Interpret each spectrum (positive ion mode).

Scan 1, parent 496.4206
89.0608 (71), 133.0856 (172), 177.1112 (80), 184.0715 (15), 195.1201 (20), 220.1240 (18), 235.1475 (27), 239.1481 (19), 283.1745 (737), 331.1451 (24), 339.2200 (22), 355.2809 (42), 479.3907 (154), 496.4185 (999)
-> Likely formula C26H54O7 ([M+NH4]+, ion C26H58NO7+). Likely class: Organooxygen compounds. Elutes at 2.4 min.
Assigned peaks: 283.1745: C12H27O7+ | 479.3907: C26H55O7+ loss of NH3 | 496.4185: C26H58NO7+ precursor
Chance of each structure for C26H54O7 [M+NH4]+: 3,6,9,12,15,18-Hexaoxadotriacontan-1-ol, CCCCCCCCCCCCCCOCCOCCOCCOCCOCCOCCO, p=0.30 | CCCCCCCCCCCCC(C)OCCOCCOCCOCCOCCOCCO (in silico), p=0.07 | something else, p=0.63

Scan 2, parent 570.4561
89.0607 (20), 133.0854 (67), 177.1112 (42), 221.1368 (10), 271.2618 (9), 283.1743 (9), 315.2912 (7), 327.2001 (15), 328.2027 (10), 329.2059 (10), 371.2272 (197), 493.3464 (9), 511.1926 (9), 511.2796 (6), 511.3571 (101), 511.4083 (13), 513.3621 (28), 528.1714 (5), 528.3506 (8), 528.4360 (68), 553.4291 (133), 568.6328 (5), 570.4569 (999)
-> Likely formula C29H60O9 ([M+NH4]+, ion C29H64NO9+). Elutes at 2.1 min.
Assigned peaks: 89.0607: C4H9O2+ | 133.0854: C6H13O3+ | 177.1112: C8H17O4+ | 221.1368: C10H21O5+ | 271.2618: C17H35O2+ | 283.1743: C12H27O7+ | 327.2001: C14H31O8+ | 371.2272: C16H35O9+ | 553.4291: C29H61O9+ loss of NH3 | 570.4569: C29H64NO9+ precursor
Chance of each structure for C29H60O9 [M+NH4]+: CCCCCCCCCCCC(C)OCCOCCOCCOCCOCCOCCOCCOCCO, p=0.23 | CCCCCCCCCCCCCOCCOCCOCCOCCOCCOCCOCCOCCO, p=0.06 | CCCCCCC(CCCCCC)OCCOCCOCCOCCOCCOCCOCCOCCO (in silico), p=0.03 | something else, p=0.68

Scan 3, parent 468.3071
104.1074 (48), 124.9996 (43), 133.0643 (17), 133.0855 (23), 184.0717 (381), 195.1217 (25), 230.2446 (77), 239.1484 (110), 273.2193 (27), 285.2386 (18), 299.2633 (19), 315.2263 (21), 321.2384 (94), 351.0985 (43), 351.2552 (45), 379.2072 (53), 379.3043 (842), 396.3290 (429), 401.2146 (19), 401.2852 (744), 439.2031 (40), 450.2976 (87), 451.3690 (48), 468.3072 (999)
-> Level 3: LPC 14:0 | C22H46NO7P | [M+H]+. Elutes at 1.1 min.
Assigned peaks: 104.1074: C5H14NO+ | 124.9996: C2H6O4P+ | 184.0717: C5H15NO4P+ | 450.2976: C22H45NO6P+ loss of H2O | 468.3072: C22H47NO7P+ precursor

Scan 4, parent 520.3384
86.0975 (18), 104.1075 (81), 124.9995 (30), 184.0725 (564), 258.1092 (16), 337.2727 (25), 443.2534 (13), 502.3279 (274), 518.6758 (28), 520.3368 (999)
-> Level 3: LPC 18:2 | C26H50NO7P | [M+H]+. Elutes at 1.4 min.
Assigned peaks: 104.1075: C5H14NO+ | 124.9995: C2H6O4P+ | 184.0725: C5H15NO4P+ | 337.2727: C21H37O3+ | 502.3279: C26H49NO6P+ loss of H2O | 520.3368: C26H51NO7P+ precursor

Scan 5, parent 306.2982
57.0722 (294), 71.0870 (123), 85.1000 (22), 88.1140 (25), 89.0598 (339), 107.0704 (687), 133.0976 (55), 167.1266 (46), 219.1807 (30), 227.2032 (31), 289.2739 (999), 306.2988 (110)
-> Likely formula C17H36O3 ([M+NH4]+, ion C17H40NO3+). Likely class: Organooxygen compounds. Elutes at 2.4 min.
Assigned peaks: 107.0704: C4H11O3+ | 289.2739: C17H37O3+ loss of NH3 | 306.2988: C17H40NO3+ precursor
Chance of each structure for C17H36O3 [M+NH4]+: 2-(2-tridecoxyethoxy)ethanol, CCCCCCCCCCCCCOCCOCCO, p=0.44 | 2-[2-(11-methyldodecoxy)ethoxy]ethanol, CC(C)CCCCCCCCCCOCCOCCO, p=0.03 | something else, p=0.53

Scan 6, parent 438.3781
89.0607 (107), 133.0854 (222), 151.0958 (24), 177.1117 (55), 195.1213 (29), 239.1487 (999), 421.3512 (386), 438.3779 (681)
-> Likely formula C23H48O6 ([M+NH4]+, ion C23H52NO6+). Likely class: Organooxygen compounds. Elutes at 2.1 min.
Assigned peaks: 239.1487: C10H23O6+ | 421.3512: C23H49O6+ loss of NH3 | 438.3779: C23H52NO6+ precursor
Chance of each structure for C23H48O6 [M+NH4]+: 2-[2-[2-[2-(2-tridecoxyethoxy)ethoxy]ethoxy]ethoxy]ethanol, CCCCCCCCCCCCCOCCOCCOCCOCCOCCO, p=0.20 | CCCCCCCCCCCC(C)OCCOCCOCCOCCOCCO (in silico), p=0.08 | CC(C)CC(C)CCCC(C)CCOCCOCCOCCOCCOCCO, p=0.03 | something else, p=0.69

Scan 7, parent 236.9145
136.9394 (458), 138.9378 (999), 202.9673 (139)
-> Composition C3H4NaO5P2S+; not identified further. Elutes at 0.4 min.

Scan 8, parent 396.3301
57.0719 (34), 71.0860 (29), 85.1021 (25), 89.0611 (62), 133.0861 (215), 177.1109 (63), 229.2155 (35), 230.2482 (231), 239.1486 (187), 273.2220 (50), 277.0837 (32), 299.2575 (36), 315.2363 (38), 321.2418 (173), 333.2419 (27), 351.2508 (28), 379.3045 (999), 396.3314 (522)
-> Composition C20H46NO6+; not identified further. Likely class: Organooxygen compounds. Elutes at 1.1 min.
Assigned peaks: 133.0861: C6H13O3+ | 177.1109: C8H17O4+ | 230.2482: C14H32NO+ | 239.1486: C10H23O6+ | 379.3045: C20H43O6+ loss of NH3 | 396.3314: C20H46NO6+ precursor

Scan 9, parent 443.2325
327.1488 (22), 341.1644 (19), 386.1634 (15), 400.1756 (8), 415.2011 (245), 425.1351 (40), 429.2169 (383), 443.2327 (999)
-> Composition C28H31N2O3+; not identified further. Likely class: Benzopyrans. Elutes at 0.5 min.
Assigned peaks: 327.1488: C22H19N2O+ | 341.1644: C23H21N2O+ | 415.2011: C26H27N2O3+ loss of C2H4 | 429.2169: C27H29N2O3+ loss of CH2 | 443.2327: C28H31N2O3+ precursor

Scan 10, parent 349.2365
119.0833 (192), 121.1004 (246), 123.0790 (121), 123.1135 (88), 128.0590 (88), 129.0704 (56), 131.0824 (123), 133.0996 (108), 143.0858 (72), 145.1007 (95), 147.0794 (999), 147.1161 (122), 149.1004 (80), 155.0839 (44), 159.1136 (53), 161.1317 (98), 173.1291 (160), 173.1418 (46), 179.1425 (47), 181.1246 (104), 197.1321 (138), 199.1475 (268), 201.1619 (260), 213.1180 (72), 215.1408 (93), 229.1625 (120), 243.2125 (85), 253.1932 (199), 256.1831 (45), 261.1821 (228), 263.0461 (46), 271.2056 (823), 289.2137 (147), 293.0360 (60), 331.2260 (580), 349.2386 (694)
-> Composition C21H33O4+; not identified further. Elutes at 0.9 min.
Assigned peaks: 121.1004: C9H13+ | 123.0790: C8H11O+ | 129.0704: C10H9+ | 143.0858: C11H11+ | 145.1007: C11H13+ | 147.0794: C10H11O+ | 147.1161: C11H15+ | 161.1317: C12H17+ | 179.1425: C12H19O+ | 199.1475: C15H19+ | 201.1619: C15H21+ | 253.1932: C19H25+ loss of C2H8O4 | 271.2056: C19H27O+ loss of C2H6O3 | 289.2137: C19H29O2+ loss of C2H4O2 | 331.2260: C21H31O3+ loss of H2O | 349.2386: C21H33O4+ precursor

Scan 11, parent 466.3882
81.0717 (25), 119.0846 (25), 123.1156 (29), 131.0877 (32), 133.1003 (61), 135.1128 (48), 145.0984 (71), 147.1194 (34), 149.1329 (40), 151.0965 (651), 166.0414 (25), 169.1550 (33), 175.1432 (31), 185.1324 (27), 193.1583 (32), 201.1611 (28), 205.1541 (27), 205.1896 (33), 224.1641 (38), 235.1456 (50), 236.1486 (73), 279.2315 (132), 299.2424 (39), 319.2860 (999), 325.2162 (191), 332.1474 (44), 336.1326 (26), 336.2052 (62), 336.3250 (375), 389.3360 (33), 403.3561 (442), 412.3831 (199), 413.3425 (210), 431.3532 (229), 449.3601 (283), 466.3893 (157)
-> Best ion formula, uncertain: C28H52NO4+. Elutes at 2.0 min.
Assigned peaks: 133.1003: C10H13+ | 151.0965: C6H15O4+ | 279.2315: C18H31O2+ | 336.3250: C22H42NO+ | 403.3561: C27H47O2+ loss of CH5NO2 | 413.3425: C28H45O2+ loss of 2 H2O + NH3 | 431.3532: C28H47O3+ loss of H2O + NH3 | 449.3601: C28H49O4+ loss of NH3 | 466.3893: C28H52NO4+ precursor

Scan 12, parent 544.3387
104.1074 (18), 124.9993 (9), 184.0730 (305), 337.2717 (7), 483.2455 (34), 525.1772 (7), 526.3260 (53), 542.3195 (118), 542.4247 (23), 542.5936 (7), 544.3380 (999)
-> Fragments are those of a lysophosphatidylcholine. Mass fits LPC 20:4, C28H50NO7P, as [M+H]+. Elutes at 1.2 min.
Assigned peaks: 104.1074: C5H14NO+ | 184.0730: C5H15NO4P+ | 526.3260: C28H49NO6P+ loss of H2O | 544.3380: C28H51NO7P+ precursor

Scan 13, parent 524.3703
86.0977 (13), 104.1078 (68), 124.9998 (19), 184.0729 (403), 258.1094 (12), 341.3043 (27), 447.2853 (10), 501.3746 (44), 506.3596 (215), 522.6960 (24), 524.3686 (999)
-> Lipid: LPC 18:0 (C26H54NO7P, [M+H]+). Elutes at 2.5 min.
Assigned peaks: 104.1078: C5H14NO+ | 124.9998: C2H6O4P+ | 184.0729: C5H15NO4P+ | 341.3043: C21H41O3+ | 506.3596: C26H53NO6P+ loss of H2O | 524.3686: C26H55NO7P+ precursor

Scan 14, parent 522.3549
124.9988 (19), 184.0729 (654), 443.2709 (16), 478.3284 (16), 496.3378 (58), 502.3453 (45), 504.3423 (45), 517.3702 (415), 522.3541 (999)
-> Composition C26H53NO7P+; not identified further. Likely class: Glycerophospholipids. Elutes at 1.7 min.
Assigned peaks: 184.0729: C5H15NO4P+ | 496.3378: C24H51NO7P+ loss of C2H2 | 504.3423: C26H51NO6P+ loss of H2O | 522.3541: C26H53NO7P+ precursor

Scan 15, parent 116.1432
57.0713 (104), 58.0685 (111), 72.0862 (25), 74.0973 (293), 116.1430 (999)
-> Likely formula C7H17N ([M+H]+, ion C7H18N+). Likely class: Organonitrogen compounds. Elutes at 0.1 min.
Assigned peaks: 74.0973: C4H12N+ loss of C3H6 | 116.1430: C7H18N+ precursor

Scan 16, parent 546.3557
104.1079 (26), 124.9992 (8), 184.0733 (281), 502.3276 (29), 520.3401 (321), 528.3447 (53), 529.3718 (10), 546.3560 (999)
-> LPC 20:3, C28H52NO7P, [M+H]+; lysophosphatidylcholine by its class-specific fragments. Elutes at 1.5 min.
Assigned peaks: 104.1079: C5H14NO+ | 184.0733: C5H15NO4P+ | 502.3276: C26H49NO6P+ loss of C2H4O | 520.3401: C26H51NO7P+ loss of C2H2 | 528.3447: C28H51NO6P+ loss of H2O | 546.3560: C28H53NO7P+ precursor

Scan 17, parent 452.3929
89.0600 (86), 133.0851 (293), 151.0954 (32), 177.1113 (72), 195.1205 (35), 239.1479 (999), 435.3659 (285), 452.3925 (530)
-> Likely formula C24H50O6 ([M+NH4]+, ion C24H54NO6+). Likely class: Organooxygen compounds. Elutes at 2.6 min.
Assigned peaks: 239.1479: C10H23O6+ | 435.3659: C24H51O6+ loss of NH3 | 452.3925: C24H54NO6+ precursor
Chance of each structure for C24H50O6 [M+NH4]+: CCCCCCCCCCCCCCOCCOCCOCCOCCOCCO, p=0.43 | CCCCCCCCCCCCC(C)OCCOCCOCCOCCOCCO (in silico), p=0.05 | something else, p=0.52

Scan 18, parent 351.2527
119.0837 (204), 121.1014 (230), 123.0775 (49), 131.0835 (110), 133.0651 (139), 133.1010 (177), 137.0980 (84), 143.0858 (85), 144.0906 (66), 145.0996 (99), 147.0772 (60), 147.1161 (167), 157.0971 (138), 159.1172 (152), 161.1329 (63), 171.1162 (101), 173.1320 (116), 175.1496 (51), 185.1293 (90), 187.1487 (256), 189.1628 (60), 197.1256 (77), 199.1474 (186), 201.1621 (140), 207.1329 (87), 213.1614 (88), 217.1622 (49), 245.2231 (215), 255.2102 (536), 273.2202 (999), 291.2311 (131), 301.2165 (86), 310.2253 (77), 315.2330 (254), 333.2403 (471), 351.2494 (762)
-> Composition C21H35O4+; not identified further. Elutes at 0.9 min.
Assigned peaks: 121.1014: C9H13+ | 133.0651: C9H9O+ | 133.1010: C10H13+ | 143.0858: C11H11+ | 147.1161: C11H15+ | 159.1172: C12H15+ | 161.1329: C12H17+ | 171.1162: C13H15+ | 173.1320: C13H17+ | 187.1487: C14H19+ | 189.1628: C14H21+ | 201.1621: C15H21+ | 255.2102: C19H27+ loss of C2H8O4 | 273.2202: C19H29O+ loss of C2H6O3 | 291.2311: C19H31O2+ loss of C2H4O2 | 301.2165: C20H29O2+ loss of CH6O2 | 315.2330: C21H31O2+ loss of 2 H2O | 333.2403: C21H33O3+ loss of H2O | 351.2494: C21H35O4+ precursor

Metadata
Organism or sample type: Homo sapiens
Sample: material: plasma
Dataset: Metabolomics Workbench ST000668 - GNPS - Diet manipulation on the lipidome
Tags: Metabolomics Workbench, ST000668, MS analysis
